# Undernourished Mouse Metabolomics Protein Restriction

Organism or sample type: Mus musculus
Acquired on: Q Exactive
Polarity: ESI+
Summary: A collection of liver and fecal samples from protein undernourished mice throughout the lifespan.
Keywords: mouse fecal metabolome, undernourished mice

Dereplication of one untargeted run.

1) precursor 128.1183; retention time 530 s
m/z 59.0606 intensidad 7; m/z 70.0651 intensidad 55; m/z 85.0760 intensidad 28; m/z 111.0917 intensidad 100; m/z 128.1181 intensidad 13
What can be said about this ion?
Likely formula C6H13N3 ([M+H]+, ion C6H14N3+). Estimated probability 0.91.
Assigned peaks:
  59.0606 C2H7N2+
  70.0651 C4H8N+
  85.0760 C4H9N2+
  111.0917 C6H11N2+
  128.1181 C6H14N3+ precursor
Possible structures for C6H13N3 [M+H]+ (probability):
  2-(2-methyl-4,5-dihydroimidazol-1-yl)ethanamine, CC1=NCCN1CCN 0.23
  (2-methyl-1,4,5,6-tetrahydropyrimidin-6-yl)methanamine, CC1=NCCC(CN)N1 0.06
  2,6-dimethyl-1,4,5,6-tetrahydropyrimidin-4-amine, CC1=NC(N)CC(C)N1 0.04
  none of these 0.67

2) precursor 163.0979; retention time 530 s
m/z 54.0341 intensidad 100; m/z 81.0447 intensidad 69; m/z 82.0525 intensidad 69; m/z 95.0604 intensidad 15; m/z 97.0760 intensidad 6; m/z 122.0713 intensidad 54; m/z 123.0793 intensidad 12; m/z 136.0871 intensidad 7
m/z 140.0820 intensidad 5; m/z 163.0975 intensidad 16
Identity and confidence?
Ion formula C8H11N4+; adduct and structure open. Estimated probability 1.00.
Assigned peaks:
  54.0341 C3H4N+
  81.0447 C4H5N2+
  95.0604 C5H7N2+
  97.0760 C5H9N2+
  122.0713 C6H8N3+
  123.0793 C6H9N3+•
  136.0871 C7H10N3+
  163.0975 C8H11N4+ precursor

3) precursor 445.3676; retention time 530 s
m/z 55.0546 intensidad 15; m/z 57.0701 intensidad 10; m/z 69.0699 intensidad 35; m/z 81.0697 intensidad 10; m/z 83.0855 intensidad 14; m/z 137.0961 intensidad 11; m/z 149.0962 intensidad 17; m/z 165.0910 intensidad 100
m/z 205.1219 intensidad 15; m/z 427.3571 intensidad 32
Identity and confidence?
Ion formula C29H49O3+; adduct and structure open. Likely class: Prenol lipids. Estimated probability 1.00.
Assigned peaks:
  55.0546 C4H7+
  57.0701 C4H9+
  69.0699 C5H9+
  81.0697 C6H9+
  83.0855 C6H11+
  137.0961 C9H13O+
  149.0962 C10H13O+
  165.0910 C10H13O2+
  205.1219 C13H17O2+
  427.3571 C29H47O2+
